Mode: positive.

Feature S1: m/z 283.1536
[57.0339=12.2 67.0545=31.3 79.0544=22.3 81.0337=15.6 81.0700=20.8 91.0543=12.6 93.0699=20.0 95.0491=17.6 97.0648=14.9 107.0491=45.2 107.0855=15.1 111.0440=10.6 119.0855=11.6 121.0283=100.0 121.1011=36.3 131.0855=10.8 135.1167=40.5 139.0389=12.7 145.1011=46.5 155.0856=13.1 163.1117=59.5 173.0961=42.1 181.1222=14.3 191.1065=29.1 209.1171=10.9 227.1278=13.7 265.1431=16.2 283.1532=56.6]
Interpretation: Composition C15H23O5+; not identified further. Confidence 1.00. Eluted at 2.7 min.
Annotated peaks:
- m/z 57.0339 C3H5O+
- m/z 67.0545 C5H7+
- m/z 79.0544 C6H7+
- m/z 81.0337 C5H5O+
- m/z 81.0700 C6H9+
- m/z 91.0543 C7H7+
- m/z 93.0699 C7H9+
- m/z 95.0491 C6H7O+
- m/z 97.0648 C6H9O+
- m/z 107.0491 C7H7O+
- m/z 107.0855 C8H11+
- m/z 111.0440 C6H7O2+
- m/z 119.0855 C9H11+
- m/z 121.0283 C7H5O2+
- m/z 121.1011 C9H13+
- m/z 131.0855 C10H11+
- m/z 135.1167 C10H15+
- m/z 139.0389 C7H7O3+
- m/z 145.1011 C11H13+
- m/z 155.0856 C12H11+
- m/z 163.1117 C11H15O+
- m/z 173.0961 C12H13O+
- m/z 181.1222 C11H17O2+
- m/z 191.1065 C12H15O2+ loss of C3H8O3
- m/z 209.1171 C12H17O3+ loss of C3H6O2
- m/z 227.1278 C12H19O4+ loss of C3H4O
- m/z 265.1431 C15H21O4+ loss of H2O
- m/z 283.1532 C15H23O5+ precursor

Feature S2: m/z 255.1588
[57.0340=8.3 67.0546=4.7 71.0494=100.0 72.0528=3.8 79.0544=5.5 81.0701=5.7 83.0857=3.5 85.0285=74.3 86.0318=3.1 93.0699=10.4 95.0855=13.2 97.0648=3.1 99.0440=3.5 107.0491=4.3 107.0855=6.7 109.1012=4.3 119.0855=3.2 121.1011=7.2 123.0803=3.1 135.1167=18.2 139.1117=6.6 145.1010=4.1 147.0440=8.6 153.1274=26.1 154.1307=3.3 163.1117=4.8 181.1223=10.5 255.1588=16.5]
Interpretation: Composition C14H23O4+; not identified further. Confidence 0.96. Eluted at 3.0 min.
Annotated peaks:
- m/z 57.0340 C3H5O+
- m/z 67.0546 C5H7+
- m/z 71.0494 C4H7O+
- m/z 79.0544 C6H7+
- m/z 81.0701 C6H9+
- m/z 85.0285 C4H5O2+
- m/z 93.0699 C7H9+
- m/z 95.0855 C7H11+
- m/z 107.0491 C7H7O+
- m/z 107.0855 C8H11+
- m/z 109.1012 C8H13+
- m/z 121.1011 C9H13+
- m/z 135.1167 C10H15+
- m/z 139.1117 C9H15O+
- m/z 145.1010 C11H13+
- m/z 153.1274 C10H17O+
- m/z 163.1117 C11H15O+ loss of C3H8O3
- m/z 181.1223 C11H17O2+ loss of C3H6O2
- m/z 255.1588 C14H23O4+ precursor

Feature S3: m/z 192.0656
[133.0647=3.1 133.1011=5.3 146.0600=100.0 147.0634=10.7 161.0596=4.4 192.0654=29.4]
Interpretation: Ion C10H10NO3+, likely [M+H]+ of C10H9NO3; structure open. Confidence 0.98. Eluted at 2.2 min.
Candidates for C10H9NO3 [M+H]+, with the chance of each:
- 5-hydroxyindole-3-acetic acid, O=C(O)Cc1c[nH]c2ccc(O)cc12, p=43%
- (2-oxo-2,3-dihydro-1H-indol-3-yl)acetic acid, O=C(O)CC1C(O)=Nc2ccccc21, p=12%
- other, p=45%
Annotated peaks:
- m/z 146.0600 C9H8NO+ loss of CH2O2
- m/z 192.0654 C10H10NO3+ precursor

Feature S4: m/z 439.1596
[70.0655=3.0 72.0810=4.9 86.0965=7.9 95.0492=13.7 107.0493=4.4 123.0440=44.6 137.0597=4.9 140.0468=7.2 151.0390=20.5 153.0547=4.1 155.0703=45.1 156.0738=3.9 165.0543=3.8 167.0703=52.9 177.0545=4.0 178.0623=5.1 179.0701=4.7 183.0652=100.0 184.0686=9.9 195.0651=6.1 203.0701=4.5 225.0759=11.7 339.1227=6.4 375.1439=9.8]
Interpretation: Ion C21H27O10+, likely [M+H]+ of C21H26O10; structure open. Confidence 0.96. Eluted at 2.1 min.
Candidates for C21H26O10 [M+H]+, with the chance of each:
- COc1cc(C(O)C(CO)Oc2c(OC)cc(C(=O)CO)cc2OC)cc(OC)c1O (in silico), p=19%
- other, p=81%
Annotated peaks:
- m/z 95.0492 C6H7O+
- m/z 107.0493 C7H7O+
- m/z 123.0440 C7H7O2+
- m/z 137.0597 C8H9O2+
- m/z 151.0390 C8H7O3+
- m/z 153.0547 C8H9O3+
- m/z 155.0703 C8H11O3+
- m/z 167.0703 C9H11O3+
- m/z 177.0545 C10H9O3+
- m/z 179.0701 C10H11O3+
- m/z 183.0652 C9H11O4+
- m/z 195.0651 C10H11O4+
- m/z 203.0701 C12H11O3+
- m/z 225.0759 C11H13O5+
- m/z 339.1227 C20H19O5+
- m/z 375.1439 C20H23O7+ loss of CH2O2 + H2O

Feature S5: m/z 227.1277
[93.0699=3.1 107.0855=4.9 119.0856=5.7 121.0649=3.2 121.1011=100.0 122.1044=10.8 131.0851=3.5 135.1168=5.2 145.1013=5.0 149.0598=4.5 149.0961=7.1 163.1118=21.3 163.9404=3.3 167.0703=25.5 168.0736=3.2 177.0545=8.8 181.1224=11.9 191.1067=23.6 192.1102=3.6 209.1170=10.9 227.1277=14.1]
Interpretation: Composition C12H19O4+; not identified further. Confidence 1.00. Eluted at 2.2 min.
Annotated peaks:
- m/z 107.0855 C8H11+
- m/z 119.0856 C9H11+
- m/z 121.1011 C9H13+
- m/z 135.1168 C10H15+ loss of C2H4O4
- m/z 145.1013 C11H13+ loss of CH6O4
- m/z 149.0598 C9H9O2+ loss of C3H10O2
- m/z 149.0961 C10H13O+ loss of C2H6O3
- m/z 163.1118 C11H15O+ loss of CH2O2 + H2O
- m/z 167.0703 C9H11O3+ loss of C3H8O
- m/z 181.1224 C11H17O2+ loss of CH2O2
- m/z 191.1067 C12H15O2+ loss of 2 H2O
- m/z 209.1170 C12H17O3+ loss of H2O
- m/z 227.1277 C12H19O4+ precursor

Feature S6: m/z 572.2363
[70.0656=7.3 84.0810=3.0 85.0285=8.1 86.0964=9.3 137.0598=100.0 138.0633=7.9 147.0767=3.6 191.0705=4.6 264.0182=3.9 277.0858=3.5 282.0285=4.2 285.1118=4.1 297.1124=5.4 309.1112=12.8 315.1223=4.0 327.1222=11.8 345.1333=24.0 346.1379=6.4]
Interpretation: Ion C26H38NO13+, likely [M+NH4]+ of C26H34O13; structure open. Confidence 0.96. Eluted at 1.7 min.
Candidates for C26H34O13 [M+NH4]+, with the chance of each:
- COc1cc(C2OCC(O)(Cc3ccc(OC4OC(CO)C(O)C(O)C4O)c(OC)c3)C2(O)CO)ccc1O, p=6%
- COc1cc(CC2(O)COC(c3ccc(OC4OC(CO)C(O)C(O)C4O)c(OC)c3)C2(O)CO)ccc1O, p=4%
- other, p=90%
Annotated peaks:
- m/z 85.0285 C4H5O2+
- m/z 137.0598 C8H9O2+
- m/z 191.0705 C11H11O3+
- m/z 282.0285 C4H12NO13+
- m/z 285.1118 C17H17O4+
- m/z 297.1124 C18H17O4+
- m/z 309.1112 C19H17O4+
- m/z 315.1223 C18H19O5+
- m/z 345.1333 C19H21O6+

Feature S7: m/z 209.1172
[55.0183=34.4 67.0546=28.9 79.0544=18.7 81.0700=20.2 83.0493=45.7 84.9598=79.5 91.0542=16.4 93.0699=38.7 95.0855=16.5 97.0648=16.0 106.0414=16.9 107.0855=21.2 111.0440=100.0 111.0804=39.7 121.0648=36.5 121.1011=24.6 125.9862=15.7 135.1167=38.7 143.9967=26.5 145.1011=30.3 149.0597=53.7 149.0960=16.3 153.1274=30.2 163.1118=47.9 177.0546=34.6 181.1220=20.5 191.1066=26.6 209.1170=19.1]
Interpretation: Composition C12H17O3+; not identified further. May be an in-source fragment. Confidence 1.00. Eluted at 3.0 min.
Annotated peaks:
- m/z 55.0183 C3H3O+
- m/z 67.0546 C5H7+
- m/z 79.0544 C6H7+
- m/z 81.0700 C6H9+
- m/z 83.0493 C5H7O+
- m/z 91.0542 C7H7+
- m/z 93.0699 C7H9+
- m/z 95.0855 C7H11+
- m/z 97.0648 C6H9O+
- m/z 106.0414 C7H6O+•
- m/z 107.0855 C8H11+
- m/z 111.0440 C6H7O2+ loss of C6H10O
- m/z 111.0804 C7H11O+ loss of C5H6O2
- m/z 121.0648 C8H9O+ loss of C4H8O2
- m/z 121.1011 C9H13+ loss of C3H4O3
- m/z 135.1167 C10H15+ loss of C2H2O3
- m/z 145.1011 C11H13+ loss of CH2O2 + H2O
- m/z 149.0597 C9H9O2+ loss of C3H8O
- m/z 149.0960 C10H13O+ loss of C2H4O2
- m/z 153.1274 C10H17O+ loss of C2O2
- m/z 163.1118 C11H15O+ loss of CH2O2
- m/z 181.1220 C11H17O2+ loss of CO
- m/z 191.1066 C12H15O2+ loss of H2O
- m/z 209.1170 C12H17O3+ precursor

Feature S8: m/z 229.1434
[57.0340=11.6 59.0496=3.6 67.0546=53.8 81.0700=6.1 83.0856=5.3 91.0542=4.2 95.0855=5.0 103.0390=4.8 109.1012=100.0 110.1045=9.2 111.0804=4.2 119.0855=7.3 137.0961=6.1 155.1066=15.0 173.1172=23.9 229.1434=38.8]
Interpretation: Ion C12H21O4+, likely [M+H]+ of C12H20O4; structure open. Confidence 0.96. Eluted at 2.8 min.
Annotated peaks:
- m/z 57.0340 C3H5O+
- m/z 67.0546 C5H7+
- m/z 81.0700 C6H9+
- m/z 83.0856 C6H11+
- m/z 91.0542 C7H7+
- m/z 95.0855 C7H11+
- m/z 103.0390 C4H7O3+
- m/z 109.1012 C8H13+
- m/z 111.0804 C7H11O+
- m/z 119.0855 C9H11+
- m/z 137.0961 C9H13O+ loss of C3H8O3
- m/z 155.1066 C9H15O2+ loss of C3H6O2
- m/z 173.1172 C9H17O3+ loss of C3H4O
- m/z 229.1434 C12H21O4+ precursor

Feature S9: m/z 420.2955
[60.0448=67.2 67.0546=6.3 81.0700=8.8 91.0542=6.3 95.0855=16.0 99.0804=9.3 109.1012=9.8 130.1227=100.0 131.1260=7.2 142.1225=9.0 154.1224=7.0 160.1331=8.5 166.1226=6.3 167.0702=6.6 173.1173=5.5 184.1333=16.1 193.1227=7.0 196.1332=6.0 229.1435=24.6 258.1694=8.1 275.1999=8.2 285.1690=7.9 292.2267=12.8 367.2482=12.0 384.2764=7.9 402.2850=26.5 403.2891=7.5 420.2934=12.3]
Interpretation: C21H42NO7+ fits the precursor and fragments; [M+H]+ of C21H41NO7. Structure not assigned. Eluted at 2.9 min.
Annotated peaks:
- m/z 60.0448 C2H6NO+
- m/z 67.0546 C5H7+
- m/z 81.0700 C6H9+
- m/z 91.0542 C7H7+
- m/z 95.0855 C7H11+
- m/z 99.0804 C6H11O+
- m/z 109.1012 C8H13+
- m/z 130.1227 C7H16NO+
- m/z 142.1225 C8H16NO+
- m/z 154.1224 C9H16NO+
- m/z 160.1331 C8H18NO2+
- m/z 166.1226 C10H16NO+
- m/z 167.0702 C9H11O3+
- m/z 173.1173 C9H17O3+
- m/z 184.1333 C10H18NO2+
- m/z 193.1227 C12H17O2+
- m/z 196.1332 C11H18NO2+
- m/z 229.1435 C12H21O4+
- m/z 258.1694 C13H24NO4+
- m/z 275.1999 C18H27O2+
- m/z 292.2267 C18H30NO2+
- m/z 367.2482 C21H35O5+ loss of 2 H2O + NH3
- m/z 384.2764 C21H38NO5+ loss of 2 H2O
- m/z 402.2850 C21H40NO6+ loss of H2O
- m/z 420.2934 C21H42NO7+ precursor

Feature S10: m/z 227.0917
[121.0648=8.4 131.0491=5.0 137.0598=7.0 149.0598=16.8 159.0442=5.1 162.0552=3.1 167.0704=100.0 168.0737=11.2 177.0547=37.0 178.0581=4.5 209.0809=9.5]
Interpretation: Ion C11H15O5+, likely [M+H]+ of C11H14O5; structure open. Confidence 0.98. Eluted at 1.7 min.
Annotated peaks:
- m/z 121.0648 C8H9O+
- m/z 131.0491 C9H7O+ loss of C2H8O4
- m/z 137.0598 C8H9O2+ loss of C3H6O3
- m/z 149.0598 C9H9O2+ loss of C2H6O3
- m/z 159.0442 C10H7O2+ loss of CH8O3
- m/z 167.0704 C9H11O3+ loss of C2H4O2
- m/z 177.0547 C10H9O3+ loss of CH6O2
- m/z 209.0809 C11H13O4+ loss of H2O

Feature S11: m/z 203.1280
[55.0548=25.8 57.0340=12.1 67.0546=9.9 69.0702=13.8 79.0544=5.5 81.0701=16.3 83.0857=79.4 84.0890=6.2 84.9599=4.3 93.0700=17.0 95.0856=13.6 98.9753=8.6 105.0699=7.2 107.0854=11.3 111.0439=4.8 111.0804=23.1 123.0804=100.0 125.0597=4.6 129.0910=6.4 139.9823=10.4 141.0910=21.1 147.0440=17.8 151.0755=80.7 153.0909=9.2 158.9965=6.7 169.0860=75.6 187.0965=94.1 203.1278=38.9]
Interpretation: Composition C10H19O4+; not identified further. Confidence 0.98. Eluted at 1.8 min.
Annotated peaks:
- m/z 55.0548 C4H7+
- m/z 57.0340 C3H5O+
- m/z 67.0546 C5H7+
- m/z 69.0702 C5H9+
- m/z 79.0544 C6H7+
- m/z 81.0701 C6H9+
- m/z 83.0857 C6H11+
- m/z 93.0700 C7H9+
- m/z 95.0856 C7H11+
- m/z 105.0699 C8H9+ loss of C2H10O4
- m/z 107.0854 C8H11+ loss of C2H8O4
- m/z 111.0439 C6H7O2+ loss of C4H12O2
- m/z 111.0804 C7H11O+ loss of C3H8O3
- m/z 123.0804 C8H11O+ loss of C2H8O3
- m/z 125.0597 C7H9O2+ loss of C3H10O2
- m/z 129.0910 C7H13O2+ loss of C3H6O2
- m/z 141.0910 C8H13O2+ loss of C2H6O2
- m/z 151.0755 C9H11O2+ loss of CH8O2
- m/z 153.0909 C9H13O2+ loss of CH6O2
- m/z 169.0860 C9H13O3+ loss of CH6O
- m/z 187.0965 C9H15O4+ loss of CH4
- m/z 203.1278 C10H19O4+ precursor

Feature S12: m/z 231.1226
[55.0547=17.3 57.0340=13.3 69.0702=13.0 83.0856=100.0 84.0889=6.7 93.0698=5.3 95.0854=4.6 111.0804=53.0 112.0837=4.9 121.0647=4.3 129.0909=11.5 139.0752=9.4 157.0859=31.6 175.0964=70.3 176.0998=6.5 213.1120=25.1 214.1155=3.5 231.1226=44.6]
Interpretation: Composition C11H19O5+; not identified further. Confidence 0.99. Eluted at 2.1 min.
Candidates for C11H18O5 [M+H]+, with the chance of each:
- 8-(oxiran-2-ylmethoxy)-8-oxooctanoic acid, O=C(O)CCCCCCC(=O)OCC1CO1, p=24%
- O=C1CCCCCCC(=O)OC(CO)CO1 (in silico), p=3%
- other, p=73%
Annotated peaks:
- m/z 55.0547 C4H7+
- m/z 57.0340 C3H5O+
- m/z 69.0702 C5H9+
- m/z 83.0856 C6H11+
- m/z 93.0698 C7H9+
- m/z 95.0854 C7H11+
- m/z 111.0804 C7H11O+
- m/z 121.0647 C8H9O+
- m/z 129.0909 C7H13O2+
- m/z 139.0752 C8H11O2+ loss of C3H8O3
- m/z 157.0859 C8H13O3+ loss of C3H6O2
- m/z 175.0964 C8H15O4+ loss of C3H4O
- m/z 213.1120 C11H17O4+ loss of H2O
- m/z 231.1226 C11H19O5+ precursor

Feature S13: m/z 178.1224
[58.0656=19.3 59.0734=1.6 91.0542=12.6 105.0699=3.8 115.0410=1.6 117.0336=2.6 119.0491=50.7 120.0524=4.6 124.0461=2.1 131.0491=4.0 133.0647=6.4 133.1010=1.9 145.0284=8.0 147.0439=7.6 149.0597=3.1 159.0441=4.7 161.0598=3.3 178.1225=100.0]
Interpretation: Composition C11H16NO+; not identified further. Confidence 1.00. Eluted at 3.0 min.
Candidates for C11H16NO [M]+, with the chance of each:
- (2-formylphenyl)methyl-trimethylazanium, C[N+](C)(C)Cc1ccccc1C=O, p=16%
- trimethyl(phenacyl)azanium, C[N+](C)(C)CC(=O)c1ccccc1, p=9%
- (3-formylphenyl)methyl-trimethylazanium, C[N+](C)(C)Cc1cccc(C=O)c1, p=6%
- other, p=69%
Annotated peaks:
- m/z 58.0656 C3H8N+
- m/z 91.0542 C7H7+ loss of C4H9NO
- m/z 105.0699 C8H9+ loss of C3H7NO
- m/z 119.0491 C8H7O+ loss of C3H9N
- m/z 133.0647 C9H9O+ loss of C2H7N
- m/z 178.1225 C11H16NO+ precursor

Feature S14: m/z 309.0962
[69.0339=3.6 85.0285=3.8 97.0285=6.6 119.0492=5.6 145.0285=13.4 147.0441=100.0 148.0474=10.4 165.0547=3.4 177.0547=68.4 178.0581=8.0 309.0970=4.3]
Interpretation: Composition C15H17O7+; not identified further. Confidence 1.00. Eluted at 1.9 min.
Annotated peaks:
- m/z 97.0285 C5H5O2+
- m/z 119.0492 C8H7O+
- m/z 145.0285 C9H5O2+
- m/z 147.0441 C9H7O2+
- m/z 177.0547 C10H9O3+
- m/z 309.0970 C15H17O7+ precursor

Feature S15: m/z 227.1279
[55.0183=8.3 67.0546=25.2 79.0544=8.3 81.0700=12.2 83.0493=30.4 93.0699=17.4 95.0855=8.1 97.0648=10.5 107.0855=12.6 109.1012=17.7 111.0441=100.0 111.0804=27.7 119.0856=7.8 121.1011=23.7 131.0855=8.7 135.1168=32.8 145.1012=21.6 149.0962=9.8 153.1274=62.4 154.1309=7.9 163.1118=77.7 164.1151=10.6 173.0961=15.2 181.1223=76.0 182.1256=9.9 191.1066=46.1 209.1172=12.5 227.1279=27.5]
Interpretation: Composition C12H19O4+; not identified further. May be an in-source fragment. Confidence 1.00. Eluted at 3.0 min.
Annotated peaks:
- m/z 55.0183 C3H3O+
- m/z 67.0546 C5H7+
- m/z 79.0544 C6H7+
- m/z 81.0700 C6H9+
- m/z 83.0493 C5H7O+
- m/z 93.0699 C7H9+
- m/z 95.0855 C7H11+
- m/z 97.0648 C6H9O+
- m/z 107.0855 C8H11+
- m/z 109.1012 C8H13+
- m/z 111.0441 C6H7O2+
- m/z 111.0804 C7H11O+
- m/z 119.0856 C9H11+
- m/z 121.1011 C9H13+
- m/z 131.0855 C10H11+ loss of C2H8O4
- m/z 135.1168 C10H15+ loss of C2H4O4
- m/z 145.1012 C11H13+ loss of CH6O4
- m/z 149.0962 C10H13O+ loss of C2H6O3
- m/z 153.1274 C10H17O+ loss of C2H2O3
- m/z 163.1118 C11H15O+ loss of CH2O2 + H2O
- m/z 173.0961 C12H13O+ loss of 3 H2O
- m/z 181.1223 C11H17O2+ loss of CH2O2
- m/z 191.1066 C12H15O2+ loss of 2 H2O
- m/z 209.1172 C12H17O3+ loss of H2O
- m/z 227.1279 C12H19O4+ precursor

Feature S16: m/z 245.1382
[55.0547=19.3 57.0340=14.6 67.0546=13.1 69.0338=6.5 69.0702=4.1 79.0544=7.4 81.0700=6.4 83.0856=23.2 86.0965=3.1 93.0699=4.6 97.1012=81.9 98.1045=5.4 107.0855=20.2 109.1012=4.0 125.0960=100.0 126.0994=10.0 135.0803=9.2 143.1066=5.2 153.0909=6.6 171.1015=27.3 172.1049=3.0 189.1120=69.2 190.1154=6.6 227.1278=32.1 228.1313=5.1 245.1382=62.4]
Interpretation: Composition C12H21O5+; not identified further. Confidence 0.99. Eluted at 2.6 min.
Annotated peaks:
- m/z 55.0547 C4H7+
- m/z 57.0340 C3H5O+
- m/z 67.0546 C5H7+
- m/z 69.0338 C4H5O+
- m/z 69.0702 C5H9+
- m/z 79.0544 C6H7+
- m/z 81.0700 C6H9+
- m/z 83.0856 C6H11+
- m/z 93.0699 C7H9+
- m/z 97.1012 C7H13+
- m/z 107.0855 C8H11+
- m/z 109.1012 C8H13+
- m/z 125.0960 C8H13O+
- m/z 135.0803 C9H11O+
- m/z 143.1066 C8H15O2+
- m/z 153.0909 C9H13O2+ loss of C3H8O3
- m/z 171.1015 C9H15O3+ loss of C3H6O2
- m/z 189.1120 C9H17O4+ loss of C3H4O
- m/z 227.1278 C12H19O4+ loss of H2O
- m/z 245.1382 C12H21O5+ precursor

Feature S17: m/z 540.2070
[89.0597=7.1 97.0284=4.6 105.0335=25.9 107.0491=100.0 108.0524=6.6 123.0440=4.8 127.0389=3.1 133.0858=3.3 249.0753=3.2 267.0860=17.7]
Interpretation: Ion C25H34NO12+, likely [M+NH4]+ of C25H30O12; structure open. Confidence 0.98. Eluted at 2.8 min.
Annotated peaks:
- m/z 89.0597 C4H9O2+
- m/z 97.0284 C5H5O2+
- m/z 105.0335 C7H5O+
- m/z 107.0491 C7H7O+
- m/z 123.0440 C7H7O2+
- m/z 267.0860 C13H15O6+

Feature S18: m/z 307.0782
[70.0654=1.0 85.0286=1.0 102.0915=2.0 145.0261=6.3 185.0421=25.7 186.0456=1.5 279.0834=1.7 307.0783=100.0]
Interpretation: Composition C13H16NaO7+; not identified further. Class: Organooxygen compounds. Confidence 0.97. Eluted at 1.4 min.
Annotated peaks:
- m/z 145.0261 C7H6NaO2+
- m/z 185.0421 C6H10NaO5+
- m/z 279.0834 C12H16NaO6+ loss of CO
- m/z 307.0783 C13H16NaO7+ precursor

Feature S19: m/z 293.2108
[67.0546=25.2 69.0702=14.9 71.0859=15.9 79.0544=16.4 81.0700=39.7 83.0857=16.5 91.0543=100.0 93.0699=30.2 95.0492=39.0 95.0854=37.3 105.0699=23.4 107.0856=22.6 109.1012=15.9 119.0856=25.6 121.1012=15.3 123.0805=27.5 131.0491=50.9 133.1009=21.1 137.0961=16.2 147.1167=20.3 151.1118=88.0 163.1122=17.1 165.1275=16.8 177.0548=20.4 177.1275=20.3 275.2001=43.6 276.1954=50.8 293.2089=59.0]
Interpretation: Composition C18H29O3+; not identified further. Confidence 1.00. Eluted at 3.1 min.
Annotated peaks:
- m/z 67.0546 C5H7+
- m/z 69.0702 C5H9+
- m/z 71.0859 C5H11+
- m/z 79.0544 C6H7+
- m/z 81.0700 C6H9+
- m/z 83.0857 C6H11+
- m/z 91.0543 C7H7+
- m/z 93.0699 C7H9+
- m/z 95.0492 C6H7O+
- m/z 95.0854 C7H11+
- m/z 105.0699 C8H9+
- m/z 107.0856 C8H11+
- m/z 109.1012 C8H13+
- m/z 119.0856 C9H11+
- m/z 121.1012 C9H13+
- m/z 123.0805 C8H11O+
- m/z 131.0491 C9H7O+
- m/z 133.1009 C10H13+
- m/z 137.0961 C9H13O+
- m/z 147.1167 C11H15+
- m/z 151.1118 C10H15O+
- m/z 163.1122 C11H15O+
- m/z 165.1275 C11H17O+
- m/z 177.1275 C12H17O+
- m/z 275.2001 C18H27O2+ loss of H2O
- m/z 293.2089 C18H29O3+ precursor

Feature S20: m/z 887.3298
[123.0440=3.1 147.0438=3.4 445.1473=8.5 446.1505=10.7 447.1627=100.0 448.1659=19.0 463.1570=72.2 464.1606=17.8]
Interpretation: No annotation. Eluted at 2.7 min.

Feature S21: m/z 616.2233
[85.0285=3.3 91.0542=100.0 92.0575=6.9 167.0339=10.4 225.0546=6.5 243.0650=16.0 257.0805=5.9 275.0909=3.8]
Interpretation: Ion C27H38NO15+, likely [M+NH4]+ of C27H34O15; structure open. Class: Organooxygen compounds. Confidence 0.99. Eluted at 2.3 min.
Annotated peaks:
- m/z 91.0542 C7H7+
- m/z 167.0339 C8H7O4+
- m/z 225.0546 C14H9O3+
- m/z 243.0650 C14H11O4+
- m/z 257.0805 C15H13O4+

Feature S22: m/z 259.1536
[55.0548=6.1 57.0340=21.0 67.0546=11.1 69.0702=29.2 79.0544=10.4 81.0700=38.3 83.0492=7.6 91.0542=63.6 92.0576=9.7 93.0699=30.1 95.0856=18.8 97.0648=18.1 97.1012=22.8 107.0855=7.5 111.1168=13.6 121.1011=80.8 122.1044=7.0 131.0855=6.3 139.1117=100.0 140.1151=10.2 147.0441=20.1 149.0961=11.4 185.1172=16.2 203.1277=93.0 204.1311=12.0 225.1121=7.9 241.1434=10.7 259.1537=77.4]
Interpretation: Best ion formula, uncertain: C13H23O5+. Confidence 0.88. Eluted at 2.9 min.
Candidates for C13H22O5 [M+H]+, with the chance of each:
- 10-(oxiran-2-ylmethoxy)-10-oxodecanoic acid, O=C(O)CCCCCCCCC(=O)OCC1CO1, p=25%
- other, p=75%
Annotated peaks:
- m/z 55.0548 C4H7+
- m/z 57.0340 C3H5O+
- m/z 67.0546 C5H7+
- m/z 69.0702 C5H9+
- m/z 79.0544 C6H7+
- m/z 81.0700 C6H9+
- m/z 83.0492 C5H7O+
- m/z 91.0542 C7H7+
- m/z 93.0699 C7H9+
- m/z 95.0856 C7H11+
- m/z 97.0648 C6H9O+
- m/z 97.1012 C7H13+
- m/z 107.0855 C8H11+
- m/z 111.1168 C8H15+
- m/z 121.1011 C9H13+
- m/z 131.0855 C10H11+
- m/z 139.1117 C9H15O+
- m/z 149.0961 C10H13O+
- m/z 185.1172 C10H17O3+ loss of C3H6O2
- m/z 203.1277 C10H19O4+ loss of C3H4O
- m/z 225.1121 C12H17O4+ loss of CH6O
- m/z 241.1434 C13H21O4+ loss of H2O
- m/z 259.1537 C13H23O5+ precursor

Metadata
Organism: Mus musculus
Mass spectrometer: Q Exactive
Preparation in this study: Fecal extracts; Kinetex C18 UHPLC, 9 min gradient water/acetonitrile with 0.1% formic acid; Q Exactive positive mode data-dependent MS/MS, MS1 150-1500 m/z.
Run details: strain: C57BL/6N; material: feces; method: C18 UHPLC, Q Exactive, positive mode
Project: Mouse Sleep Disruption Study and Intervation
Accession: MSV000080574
